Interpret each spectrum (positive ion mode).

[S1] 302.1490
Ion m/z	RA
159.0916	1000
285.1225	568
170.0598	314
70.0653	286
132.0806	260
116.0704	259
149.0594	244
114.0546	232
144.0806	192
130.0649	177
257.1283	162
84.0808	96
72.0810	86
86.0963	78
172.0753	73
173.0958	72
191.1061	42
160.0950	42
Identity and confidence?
Tentative: trp-pro (C16H19N3O3, [M+H]+), NC(Cc1c[nH]c2ccccc12)C(=O)N1CCCC1C(=O)O, or a close isomer. Belongs to Carboxylic acids and derivatives. Eluted at 2.6 min.
Peak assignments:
  132.0806 = C9H10N+
  144.0806 = C10H10N+
  159.0916 = C10H11N2+
  170.0598 = C11H8NO+
  257.1283 = C15H17N2O2+
  285.1225 = C16H17N2O3+

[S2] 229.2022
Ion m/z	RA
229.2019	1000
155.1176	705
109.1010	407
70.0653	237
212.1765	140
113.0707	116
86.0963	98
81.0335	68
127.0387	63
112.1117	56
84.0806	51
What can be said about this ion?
C11H25N4O+; most likely C11H24N4O as [M+H]+. No structure assigned. Eluted at 2.5 min.
Peak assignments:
  70.0653 = C4H8N+
  81.0335 = C5H5O+
  84.0806 = C5H10N+
  86.0963 = C5H12N+
  109.1010 = C8H13+
  112.1117 = C7H14N+
  113.0707 = C5H9N2O+
  155.1176 = C8H15N2O+
  229.2019 = precursor
Structure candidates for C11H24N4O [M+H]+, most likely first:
  NCCCNCCCCN1CCCNC1=O (in silico), p=0.15
  N-(3-aminopropyl)-N'-(3-isocyanatopropyl)butane-1,4-diamine, NCCCNCCCCNCCCN=C=O, p=0.03
  other, p=0.82

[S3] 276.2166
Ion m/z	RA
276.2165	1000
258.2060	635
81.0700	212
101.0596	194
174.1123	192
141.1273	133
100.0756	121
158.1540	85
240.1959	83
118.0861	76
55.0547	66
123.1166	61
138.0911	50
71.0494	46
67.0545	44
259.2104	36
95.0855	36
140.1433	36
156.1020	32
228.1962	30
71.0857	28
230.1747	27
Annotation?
C14H30NO4+; most likely C14H29NO4 as [M+H]+. No structure assigned. Eluted at 2.7 min.
Peak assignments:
  55.0547 = C4H7+
  67.0545 = C5H7+
  71.0494 = C4H7O+
  71.0857 = C5H11+
  81.0700 = C6H9+
  95.0855 = C7H11+
  100.0756 = C5H10NO+
  101.0596 = C5H9O2+
  118.0861 = C5H12NO2+
  123.1166 = C9H15+
  138.0911 = C8H12NO+
  140.1433 = C9H18N+
  141.1273 = C9H17O+
  158.1540 = C9H20NO+
  174.1123 = C8H16NO3+
  228.1962 = C13H26NO2+
  230.1747 = C12H24NO3+
  240.1959 = C14H26NO2+
  258.2060 = C14H28NO3+
  276.2165 = precursor

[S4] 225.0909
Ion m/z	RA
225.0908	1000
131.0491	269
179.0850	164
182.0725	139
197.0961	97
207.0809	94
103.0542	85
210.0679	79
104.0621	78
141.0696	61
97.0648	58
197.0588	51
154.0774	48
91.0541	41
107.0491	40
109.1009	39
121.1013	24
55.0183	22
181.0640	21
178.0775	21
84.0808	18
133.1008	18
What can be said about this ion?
The ion is C15H13O2+. Eluted at 2.5 min.
Peak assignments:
  55.0183 = C3H3O+
  91.0541 = C7H7+
  103.0542 = C8H7+
  104.0621 = C8H8+•
  107.0491 = C7H7O+
  131.0491 = C9H7O+
  141.0696 = C11H9+
  154.0774 = C12H10+•
  179.0850 = C14H11+
  181.0640 = C13H9O+
  182.0725 = C13H10O+•
  197.0588 = C13H9O2+
  197.0961 = C14H13O+
  207.0809 = C15H11O+
  210.0679 = C14H10O2+•
  225.0908 = precursor

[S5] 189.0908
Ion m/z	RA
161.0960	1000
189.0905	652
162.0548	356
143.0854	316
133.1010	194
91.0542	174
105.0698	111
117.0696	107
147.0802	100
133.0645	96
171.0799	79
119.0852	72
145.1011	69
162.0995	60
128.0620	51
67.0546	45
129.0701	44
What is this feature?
The ion is C12H13O2+. Eluted at 2.7 min.
Peak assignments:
  67.0546 = C5H7+
  91.0542 = C7H7+
  105.0698 = C8H9+
  117.0696 = C9H9+
  119.0852 = C9H11+
  129.0701 = C10H9+
  133.0645 = C9H9O+
  133.1010 = C10H13+
  143.0854 = C11H11+
  145.1011 = C11H13+
  147.0802 = C10H11O+
  161.0960 = C11H13O+
  171.0799 = C12H11O+
  189.0905 = precursor
Structure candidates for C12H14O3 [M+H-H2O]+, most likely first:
  7-(5-oxocyclopenten-1-yl)hept-5-ynoic acid, O=C(O)CCCC#CCC1=CCCC1=O, p=0.07
  9-butylidene-8,10-dioxatricyclo[4.3.1.01,6]dec-4-en-7-one, CCCC=C1OC(=O)C23C=CCCC12O3, p=0.03
  other, p=0.90

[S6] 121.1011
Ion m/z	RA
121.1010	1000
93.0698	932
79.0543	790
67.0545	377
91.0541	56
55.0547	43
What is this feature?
The ion is C9H13+. Possibly formed in the source. Eluted at 2.7 min.
Peak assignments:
  55.0547 = C4H7+
  67.0545 = C5H7+
  79.0543 = C6H7+
  91.0541 = C7H7+
  93.0698 = C7H9+
  121.1010 = precursor

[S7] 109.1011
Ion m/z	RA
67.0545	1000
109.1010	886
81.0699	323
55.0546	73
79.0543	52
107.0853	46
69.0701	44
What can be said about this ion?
The ion is C8H13+. Eluted at 2.5 min.
Peak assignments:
  55.0546 = C4H7+
  67.0545 = C5H7+
  69.0701 = C5H9+
  79.0543 = C6H7+
  81.0699 = C6H9+
  109.1010 = precursor

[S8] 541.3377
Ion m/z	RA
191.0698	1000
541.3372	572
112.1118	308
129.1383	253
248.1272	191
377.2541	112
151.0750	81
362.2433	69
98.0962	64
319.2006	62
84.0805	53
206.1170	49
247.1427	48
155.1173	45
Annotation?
C30H45N4O5+; most likely C30H44N4O5 as [M+H]+. No structure assigned. Eluted at 2.6 min.
Peak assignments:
  84.0805 = C5H10N+
  98.0962 = C6H12N+
  112.1118 = C7H14N+
  129.1383 = C7H17N2+
  151.0750 = C9H11O2+
  155.1173 = C8H15N2O+
  191.0698 = C11H11O3+
  206.1170 = C12H16NO2+
  247.1427 = C14H19N2O2+
  248.1272 = C14H18NO3+
  319.2006 = C18H27N2O3+
  362.2433 = C20H32N3O3+
  377.2541 = C20H33N4O3+
  541.3372 = precursor

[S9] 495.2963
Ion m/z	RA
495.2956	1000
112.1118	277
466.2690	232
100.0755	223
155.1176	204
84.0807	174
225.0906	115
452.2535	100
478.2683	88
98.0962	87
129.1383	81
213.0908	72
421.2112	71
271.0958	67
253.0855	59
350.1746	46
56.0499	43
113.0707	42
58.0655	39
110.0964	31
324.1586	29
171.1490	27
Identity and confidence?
C28H39N4O4+; most likely C28H38N4O4 as [M+H]+. No structure assigned. Class: Macrolactams. Eluted at 2.5 min.
Peak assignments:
  56.0499 = C3H6N+
  58.0655 = C3H8N+
  84.0807 = C5H10N+
  98.0962 = C6H12N+
  100.0755 = C5H10NO+
  110.0964 = C7H12N+
  112.1118 = C7H14N+
  113.0707 = C5H9N2O+
  129.1383 = C7H17N2+
  155.1176 = C8H15N2O+
  171.1490 = C9H19N2O+
  213.0908 = C14H13O2+
  225.0906 = C15H13O2+
  253.0855 = C16H13O3+
  271.0958 = C16H15O4+
  324.1586 = C20H22NO3+
  350.1746 = C22H24NO3+
  421.2112 = C25H29N2O4+
  452.2535 = C26H34N3O4+
  466.2690 = C27H36N3O4+
  478.2683 = C28H36N3O4+
  495.2956 = precursor
Structure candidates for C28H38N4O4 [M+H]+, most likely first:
  O=C1CC2NCCCNCCCCN(CCCN1)C(=O)CCc1ccc(O)c(c1)Oc1ccc2cc1 (in silico), p=0.18
  other, p=0.82

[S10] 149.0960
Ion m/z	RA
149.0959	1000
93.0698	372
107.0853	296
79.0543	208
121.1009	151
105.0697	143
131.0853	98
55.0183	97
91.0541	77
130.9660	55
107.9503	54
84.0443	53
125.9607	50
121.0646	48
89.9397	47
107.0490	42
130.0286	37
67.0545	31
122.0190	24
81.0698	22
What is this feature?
The ion is C10H13O+. Eluted at 2.6 min.
Peak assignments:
  55.0183 = C3H3O+
  67.0545 = C5H7+
  79.0543 = C6H7+
  81.0698 = C6H9+
  91.0541 = C7H7+
  93.0698 = C7H9+
  105.0697 = C8H9+
  107.0490 = C7H7O+
  107.0853 = C8H11+
  121.0646 = C8H9O+
  121.1009 = C9H13+
  131.0853 = C10H11+
  149.0959 = precursor

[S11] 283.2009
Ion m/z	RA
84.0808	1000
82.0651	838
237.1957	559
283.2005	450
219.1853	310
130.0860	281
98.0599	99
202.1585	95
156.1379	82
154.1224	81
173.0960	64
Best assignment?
The ion is C15H27N2O3+. Class: Carboxylic acids and derivatives. Eluted at 2.6 min.
Peak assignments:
  82.0651 = C5H8N+
  84.0808 = C5H10N+
  98.0599 = C5H8NO+
  130.0860 = C6H12NO2+
  154.1224 = C9H16NO+
  156.1379 = C9H18NO+
  173.0960 = C12H13O+
  202.1585 = C14H20N+
  219.1853 = C14H23N2+
  237.1957 = C14H25N2O+
  283.2005 = precursor

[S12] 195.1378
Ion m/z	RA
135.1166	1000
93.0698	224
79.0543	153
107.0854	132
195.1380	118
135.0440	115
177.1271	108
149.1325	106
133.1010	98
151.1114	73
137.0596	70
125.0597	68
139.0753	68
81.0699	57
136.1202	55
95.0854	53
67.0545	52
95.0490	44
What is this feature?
The ion is C12H19O2+. Eluted at 2.7 min.
Peak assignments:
  67.0545 = C5H7+
  79.0543 = C6H7+
  81.0699 = C6H9+
  93.0698 = C7H9+
  95.0490 = C6H7O+
  95.0854 = C7H11+
  107.0854 = C8H11+
  125.0597 = C7H9O2+
  133.1010 = C10H13+
  135.1166 = C10H15+
  137.0596 = C8H9O2+
  139.0753 = C8H11O2+
  149.1325 = C11H17+
  151.1114 = C10H15O+
  177.1271 = C12H17O+
  195.1380 = precursor

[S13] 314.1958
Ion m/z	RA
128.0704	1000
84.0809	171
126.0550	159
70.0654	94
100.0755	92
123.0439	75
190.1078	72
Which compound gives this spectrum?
The ion is C16H28NO5+. Eluted at 2.7 min.
Peak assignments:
  70.0654 = C4H8N+
  84.0809 = C5H10N+
  100.0755 = C5H10NO+
  123.0439 = C7H7O2+
  126.0550 = C6H8NO2+
  128.0704 = C6H10NO2+
  190.1078 = C8H16NO4+

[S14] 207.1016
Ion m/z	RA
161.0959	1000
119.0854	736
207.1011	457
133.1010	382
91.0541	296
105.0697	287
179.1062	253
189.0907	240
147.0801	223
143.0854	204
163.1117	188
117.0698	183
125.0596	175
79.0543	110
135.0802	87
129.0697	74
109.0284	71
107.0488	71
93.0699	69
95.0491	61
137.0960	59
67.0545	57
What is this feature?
Level 3: related to the [M+H]+ ion of 2-Methyl-3-methoxy-4-phenylbutyric acid, COC(Cc1ccccc1)C(C)C(=O)O, with -H2 (-2.0157 Da). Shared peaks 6, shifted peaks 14. That gives C12H14O3 ([M+H]+). The scaffold is a hypothesis. Eluted at 2.7 min.
Peak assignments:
  67.0545 = C5H7+
  79.0543 = C6H7+
  91.0541 = C7H7+
  93.0699 = C7H9+
  105.0697 = C8H9+
  107.0488 = C7H7O+
  117.0698 = C9H9+
  119.0854 = C9H11+
  129.0697 = C10H9+
  133.1010 = C10H13+
  143.0854 = C11H11+
  147.0801 = C10H11O+
  161.0959 = C11H13O+
  163.1117 = C11H15O+
  179.1062 = C11H15O2+
  189.0907 = C12H13O2+
  207.1011 = precursor

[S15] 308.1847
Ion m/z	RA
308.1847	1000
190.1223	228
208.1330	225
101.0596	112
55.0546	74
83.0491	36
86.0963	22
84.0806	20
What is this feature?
Ion formula probably C17H26NO4+. Eluted at 2.6 min.
Peak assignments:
  55.0546 = C4H7+
  83.0491 = C5H7O+
  84.0806 = C5H10N+
  86.0963 = C5H12N+
  101.0596 = C5H9O2+
  190.1223 = C12H16NO+
  208.1330 = C12H18NO2+
  308.1847 = precursor

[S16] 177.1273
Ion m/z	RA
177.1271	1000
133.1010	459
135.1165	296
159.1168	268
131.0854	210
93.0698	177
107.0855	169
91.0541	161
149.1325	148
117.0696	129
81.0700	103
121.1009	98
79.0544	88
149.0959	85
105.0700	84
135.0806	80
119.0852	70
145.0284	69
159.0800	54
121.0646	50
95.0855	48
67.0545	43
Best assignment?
The ion is C12H17O+. Eluted at 2.7 min.
Peak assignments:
  67.0545 = C5H7+
  79.0544 = C6H7+
  81.0700 = C6H9+
  91.0541 = C7H7+
  93.0698 = C7H9+
  95.0855 = C7H11+
  105.0700 = C8H9+
  107.0855 = C8H11+
  117.0696 = C9H9+
  119.0852 = C9H11+
  121.0646 = C8H9O+
  121.1009 = C9H13+
  131.0854 = C10H11+
  133.1010 = C10H13+
  135.0806 = C9H11O+
  135.1165 = C10H15+
  149.0959 = C10H13O+
  149.1325 = C11H17+
  159.1168 = C12H15+
  177.1271 = precursor

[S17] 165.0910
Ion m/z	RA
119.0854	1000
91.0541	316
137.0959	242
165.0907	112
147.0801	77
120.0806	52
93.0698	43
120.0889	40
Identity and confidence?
The ion is C10H13O2+. Eluted at 2.7 min.
Peak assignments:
  91.0541 = C7H7+
  93.0698 = C7H9+
  119.0854 = C9H11+
  137.0959 = C9H13O+
  147.0801 = C10H11O+
  165.0907 = precursor

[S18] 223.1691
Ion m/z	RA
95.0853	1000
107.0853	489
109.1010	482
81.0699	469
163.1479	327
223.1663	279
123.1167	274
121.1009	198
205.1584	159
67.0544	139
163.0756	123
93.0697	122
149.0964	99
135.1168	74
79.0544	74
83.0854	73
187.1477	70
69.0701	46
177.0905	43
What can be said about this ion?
The ion is C14H23O2+. Eluted at 2.6 min.
Peak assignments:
  67.0544 = C5H7+
  69.0701 = C5H9+
  79.0544 = C6H7+
  81.0699 = C6H9+
  83.0854 = C6H11+
  93.0697 = C7H9+
  95.0853 = C7H11+
  107.0853 = C8H11+
  109.1010 = C8H13+
  121.1009 = C9H13+
  123.1167 = C9H15+
  135.1168 = C10H15+
  149.0964 = C10H13O+
  163.1479 = C12H19+
  187.1477 = C14H19+
  205.1584 = C14H21O+
  223.1663 = precursor

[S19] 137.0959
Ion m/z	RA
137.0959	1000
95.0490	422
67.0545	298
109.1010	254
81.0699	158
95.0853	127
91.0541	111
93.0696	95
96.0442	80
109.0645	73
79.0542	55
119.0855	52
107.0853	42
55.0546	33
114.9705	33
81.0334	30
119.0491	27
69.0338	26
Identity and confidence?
The ion is C9H13O+. Eluted at 2.6 min.
Peak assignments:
  55.0546 = C4H7+
  67.0545 = C5H7+
  69.0338 = C4H5O+
  79.0542 = C6H7+
  81.0334 = C5H5O+
  81.0699 = C6H9+
  91.0541 = C7H7+
  93.0696 = C7H9+
  95.0490 = C6H7O+
  95.0853 = C7H11+
  107.0853 = C8H11+
  109.0645 = C7H9O+
  109.1010 = C8H13+
  119.0855 = C9H11+
  137.0959 = precursor

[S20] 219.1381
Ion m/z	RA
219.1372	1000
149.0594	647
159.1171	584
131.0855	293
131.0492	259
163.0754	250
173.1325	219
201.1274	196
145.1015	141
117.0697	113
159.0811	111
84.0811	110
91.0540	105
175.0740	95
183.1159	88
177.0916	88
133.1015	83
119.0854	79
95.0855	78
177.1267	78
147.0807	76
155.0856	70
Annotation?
Formula only (level 4): ion C14H19O2+; adduct uncertain. Eluted at 2.7 min.
Peak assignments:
  91.0540 = C7H7+
  95.0855 = C7H11+
  117.0697 = C9H9+
  119.0854 = C9H11+
  131.0492 = C9H7O+
  131.0855 = C10H11+
  133.1015 = C10H13+
  145.1015 = C11H13+
  147.0807 = C10H11O+
  149.0594 = C9H9O2+
  155.0856 = C12H11+
  159.0811 = C11H11O+
  159.1171 = C12H15+
  163.0754 = C10H11O2+
  173.1325 = C13H17+
  177.0916 = C11H13O2+
  177.1267 = C12H17O+
  183.1159 = C14H15+
  201.1274 = C14H17O+
  219.1372 = precursor

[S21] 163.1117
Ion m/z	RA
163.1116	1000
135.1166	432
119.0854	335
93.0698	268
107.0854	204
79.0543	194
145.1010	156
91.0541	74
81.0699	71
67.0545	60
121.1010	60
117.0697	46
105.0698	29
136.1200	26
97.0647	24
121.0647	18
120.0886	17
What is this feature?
The ion is C11H15O+. Possibly formed in the source. Eluted at 2.7 min.
Peak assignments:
  67.0545 = C5H7+
  79.0543 = C6H7+
  81.0699 = C6H9+
  91.0541 = C7H7+
  93.0698 = C7H9+
  97.0647 = C6H9O+
  105.0698 = C8H9+
  107.0854 = C8H11+
  117.0697 = C9H9+
  119.0854 = C9H11+
  121.0647 = C8H9O+
  121.1010 = C9H13+
  135.1166 = C10H15+
  145.1010 = C11H13+
  163.1116 = precursor

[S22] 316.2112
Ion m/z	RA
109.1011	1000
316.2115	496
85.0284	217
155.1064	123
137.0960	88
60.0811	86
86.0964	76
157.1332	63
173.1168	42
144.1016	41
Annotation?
The ion is C16H30NO5+. Class: Fatty Acyls. Eluted at 2.7 min.
Peak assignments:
  60.0811 = C3H10N+
  85.0284 = C4H5O2+
  86.0964 = C5H12N+
  109.1011 = C8H13+
  137.0960 = C9H13O+
  144.1016 = C7H14NO2+
  155.1064 = C9H15O2+
  173.1168 = C9H17O3+
  316.2115 = precursor

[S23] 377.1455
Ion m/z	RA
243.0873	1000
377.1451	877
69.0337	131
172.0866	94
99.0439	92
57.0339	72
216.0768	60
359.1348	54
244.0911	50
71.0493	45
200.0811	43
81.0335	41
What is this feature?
Riboflavin, C17H20N4O6, [M+H]+, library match (level 2). SMILES Cc1cc2nc3c(=O)[nH]c(=O)nc-3n(CC(O)C(O)C(O)CO)c2cc1C. Eluted at 2.5 min.
Peak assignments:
  57.0339 = C3H5O+
  69.0337 = C4H5O+
  71.0493 = C4H7O+
  81.0335 = C5H5O+
  99.0439 = C5H7O2+
  172.0866 = C10H10N3+
  200.0811 = C11H10N3O+
  216.0768 = C11H10N3O2+
  243.0873 = C12H11N4O2+ (*n1c2nc(=O)[nH]c(=O)c-2nc2cc(C)c(C)cc21)
  359.1348 = C17H19N4O5+
  377.1451 = precursor

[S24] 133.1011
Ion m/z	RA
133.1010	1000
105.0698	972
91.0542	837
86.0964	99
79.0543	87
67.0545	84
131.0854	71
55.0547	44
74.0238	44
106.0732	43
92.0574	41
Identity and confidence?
Formula only (level 4): ion C10H13+; adduct uncertain. Eluted at 2.8 min.
Peak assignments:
  55.0547 = C4H7+
  67.0545 = C5H7+
  79.0543 = C6H7+
  91.0542 = C7H7+
  105.0698 = C8H9+
  133.1010 = precursor

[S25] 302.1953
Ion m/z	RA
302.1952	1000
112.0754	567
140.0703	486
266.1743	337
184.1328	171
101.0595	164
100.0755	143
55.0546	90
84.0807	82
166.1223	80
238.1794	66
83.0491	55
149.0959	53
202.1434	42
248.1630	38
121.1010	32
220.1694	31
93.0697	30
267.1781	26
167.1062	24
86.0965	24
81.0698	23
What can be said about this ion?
C15H28NO5+; most likely C15H27NO5 as [M+H]+. No structure assigned. Eluted at 2.6 min.
Peak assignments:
  55.0546 = C4H7+
  81.0698 = C6H9+
  83.0491 = C5H7O+
  84.0807 = C5H10N+
  86.0965 = C5H12N+
  93.0697 = C7H9+
  100.0755 = C5H10NO+
  101.0595 = C5H9O2+
  112.0754 = C6H10NO+
  121.1010 = C9H13+
  140.0703 = C7H10NO2+
  149.0959 = C10H13O+
  166.1223 = C10H16NO+
  167.1062 = C10H15O2+
  184.1328 = C10H18NO2+
  202.1434 = C10H20NO3+
  220.1694 = C14H22NO+
  238.1794 = C14H24NO2+
  266.1743 = C15H24NO3+
  302.1952 = precursor

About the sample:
Organism or sample type: Mus musculus
MS platform: Q Exactive
Run details: latitude and longitude as deposited: 42.06 N, 87.67 W; time: pre sleep deprivation; extract: methanol-water (1:1); material: stool; strain: C57BL/6N; sleep: ad libitum; treatment: MV; method: C18 reverse phase, positive mode, Q Exactive
Project: ONR Primary - Stool
Accession: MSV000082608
